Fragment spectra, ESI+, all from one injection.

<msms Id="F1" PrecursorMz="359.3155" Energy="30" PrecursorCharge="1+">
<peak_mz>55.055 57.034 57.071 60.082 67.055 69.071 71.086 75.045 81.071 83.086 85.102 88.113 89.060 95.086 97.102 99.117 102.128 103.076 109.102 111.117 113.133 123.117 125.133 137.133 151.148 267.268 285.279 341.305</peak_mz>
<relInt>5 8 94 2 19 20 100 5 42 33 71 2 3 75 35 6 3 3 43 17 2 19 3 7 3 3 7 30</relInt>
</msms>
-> Lipid MG 18:0 (C21H42O4, [M+H]+), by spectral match. Observed at 714 s.
Peak formulas, by exact mass: m/z 341.305 C21H41O3+ (H2O lost); m/z 285.279 C18H37O2+ (C3H6O2 lost); m/z 151.148 C11H19+; m/z 137.133 C10H17+; m/z 123.117 C9H15+; m/z 113.133 C8H17+; m/z 111.117 C8H15+; m/z 109.102 C8H13+; m/z 103.076 C5H11O2+; m/z 99.117 C7H15+; m/z 97.102 C7H13+; m/z 95.086 C7H11+; m/z 85.102 C6H13+; m/z 83.086 C6H11+; m/z 81.071 C6H9+; m/z 75.045 C3H7O2+; m/z 71.086 C5H11+; m/z 69.071 C5H9+; m/z 67.055 C5H7+; m/z 57.071 C4H9+; m/z 57.034 C3H5O+; m/z 55.055 C4H7+

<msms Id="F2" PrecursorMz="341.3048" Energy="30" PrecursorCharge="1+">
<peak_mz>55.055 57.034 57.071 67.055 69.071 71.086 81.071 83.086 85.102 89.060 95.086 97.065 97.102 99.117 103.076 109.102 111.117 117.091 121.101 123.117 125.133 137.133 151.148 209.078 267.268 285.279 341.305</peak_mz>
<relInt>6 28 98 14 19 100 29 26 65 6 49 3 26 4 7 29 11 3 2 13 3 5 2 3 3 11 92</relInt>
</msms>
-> Lipid MG 18:0 (C21H42O4, [M+H-H2O]+); chains and positions are not fixed. Observed at 714 s.
Peak formulas, by exact mass: m/z 341.305 precursor; m/z 285.279 C18H37O2+ (C3H4O lost); m/z 137.133 C10H17+; m/z 123.117 C9H15+; m/z 111.117 C8H15+; m/z 109.102 C8H13+; m/z 103.076 C5H11O2+; m/z 99.117 C7H15+; m/z 97.102 C7H13+; m/z 95.086 C7H11+; m/z 85.102 C6H13+; m/z 83.086 C6H11+; m/z 81.071 C6H9+; m/z 71.086 C5H11+; m/z 69.071 C5H9+; m/z 67.055 C5H7+; m/z 57.071 C4H9+; m/z 57.034 C3H5O+; m/z 55.055 C4H7+

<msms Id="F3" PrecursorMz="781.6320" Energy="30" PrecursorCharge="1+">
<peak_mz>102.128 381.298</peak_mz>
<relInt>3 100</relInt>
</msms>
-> No annotation. Observed at 717 s.

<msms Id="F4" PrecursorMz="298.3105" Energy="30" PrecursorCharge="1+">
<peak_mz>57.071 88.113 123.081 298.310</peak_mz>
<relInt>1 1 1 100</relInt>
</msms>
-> Ion formula C19H40NO+; adduct and structure open. Observed at 717 s.
Peak formulas, by exact mass: m/z 298.310 precursor; m/z 88.113 C5H14N+; m/z 57.071 C4H9+

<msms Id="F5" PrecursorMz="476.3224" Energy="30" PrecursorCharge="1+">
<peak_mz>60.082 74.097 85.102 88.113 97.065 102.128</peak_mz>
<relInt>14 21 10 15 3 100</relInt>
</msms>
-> Level 4: C24H46NO8+. Observed at 731 s.
Peak formulas, by exact mass: m/z 85.102 C6H13+

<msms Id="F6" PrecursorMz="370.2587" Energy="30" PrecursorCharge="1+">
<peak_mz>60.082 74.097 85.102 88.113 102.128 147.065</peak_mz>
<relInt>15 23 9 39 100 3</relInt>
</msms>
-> Tentative composition C20H36NO5+. Observed at 737 s.
Peak formulas, by exact mass: m/z 102.128 C6H16N+; m/z 88.113 C5H14N+; m/z 85.102 C6H13+; m/z 74.097 C4H12N+; m/z 60.082 C3H10N+

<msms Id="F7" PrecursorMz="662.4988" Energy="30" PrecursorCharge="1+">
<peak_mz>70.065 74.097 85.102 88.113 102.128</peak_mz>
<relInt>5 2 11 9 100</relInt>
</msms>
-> Formula only (level 4): C39H67NO7, [M+H]+. Observed at 737 s.
Peak formulas, by exact mass: m/z 102.128 C6H16N+; m/z 88.113 C5H14N+; m/z 85.102 C6H13+; m/z 70.065 C4H8N+

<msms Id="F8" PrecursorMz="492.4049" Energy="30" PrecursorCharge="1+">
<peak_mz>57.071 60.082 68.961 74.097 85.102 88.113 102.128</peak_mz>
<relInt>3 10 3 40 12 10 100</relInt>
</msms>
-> Tentative composition C30H54NO4+. Observed at 747 s.
Peak formulas, by exact mass: m/z 85.102 C6H13+

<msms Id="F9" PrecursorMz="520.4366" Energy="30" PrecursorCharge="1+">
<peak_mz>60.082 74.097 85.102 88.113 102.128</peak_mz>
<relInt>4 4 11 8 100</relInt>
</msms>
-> Formula only (level 4): ion C32H58NO4+; adduct uncertain. Observed at 747 s.
Peak formulas, by exact mass: m/z 102.128 C6H16N+; m/z 88.113 C5H14N+; m/z 85.102 C6H13+; m/z 74.097 C4H12N+

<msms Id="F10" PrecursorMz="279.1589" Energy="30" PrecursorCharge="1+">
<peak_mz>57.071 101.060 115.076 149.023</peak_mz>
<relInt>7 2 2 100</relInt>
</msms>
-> Ion formula C16H23O4+; adduct and structure open. Class: Benzene and substituted derivatives. Observed at 758 s.
Peak formulas, by exact mass: m/z 149.023 C8H5O3+ (C8H18O lost); m/z 57.071 C4H9+

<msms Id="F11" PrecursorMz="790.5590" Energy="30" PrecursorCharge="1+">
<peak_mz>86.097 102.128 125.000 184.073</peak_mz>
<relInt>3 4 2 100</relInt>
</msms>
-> Likely formula C42H80NO10P ([M+H]+, ion C42H81NO10P+). Class: Glycerophospholipids. Observed at 760 s.
Peak formulas, by exact mass: m/z 184.073 C5H15NO4P+

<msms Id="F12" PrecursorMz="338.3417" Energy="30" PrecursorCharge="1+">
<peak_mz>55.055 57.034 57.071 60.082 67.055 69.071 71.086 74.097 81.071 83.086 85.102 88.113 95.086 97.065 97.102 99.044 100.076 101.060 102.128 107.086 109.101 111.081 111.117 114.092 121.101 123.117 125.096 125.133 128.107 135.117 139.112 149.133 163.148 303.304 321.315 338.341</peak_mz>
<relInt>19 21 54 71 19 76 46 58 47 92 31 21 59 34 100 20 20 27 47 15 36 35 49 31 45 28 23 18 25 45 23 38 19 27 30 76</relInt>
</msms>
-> C22H43NO, [M+H]+: FA 22:1 amide or an isomer (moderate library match). Observed at 763 s.
Peak formulas, by exact mass: m/z 338.341 precursor; m/z 321.315 C22H41O+ (NH3 lost); m/z 303.304 C22H39+ (H2O + NH3 lost); m/z 163.148 C12H19+ (C10H25NO lost); m/z 149.133 C11H17+ (C11H27NO lost); m/z 139.112 C9H15O+ (C13H29N lost); m/z 135.117 C10H15+; m/z 128.107 C7H14NO+; m/z 125.133 C9H17+; m/z 125.096 C8H13O+; m/z 123.117 C9H15+; m/z 121.101 C9H13+; m/z 114.092 C6H12NO+; m/z 111.117 C8H15+; m/z 111.081 C7H11O+; m/z 109.101 C8H13+; m/z 107.086 C8H11+; m/z 100.076 C5H10NO+; m/z 97.102 C7H13+; m/z 97.065 C6H9O+; m/z 95.086 C7H11+; m/z 85.102 C6H13+; m/z 83.086 C6H11+; m/z 81.071 C6H9+; m/z 71.086 C5H11+; m/z 69.071 C5H9+; m/z 67.055 C5H7+; m/z 57.071 C4H9+; m/z 55.055 C4H7+

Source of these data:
Sample origin: Homo sapiens
Instrument: Thermo Q Exactive Orbitrap
Sample: material: pancreatic cancer cells; strain: MiaPaCa-2; extract: methanol/MTBE/water lipid extraction (upper MTBE phase); chromatography: Reversed phase; Cadenza CD-C18 HPLC column (3.0 μm) 2.0 mm i.d. x 150 mm length (Imtakt, CD025)
Project: The effects of cystine limitation stress adaptation (CLSA) to lipidomics changes in pancreatic cancer cells
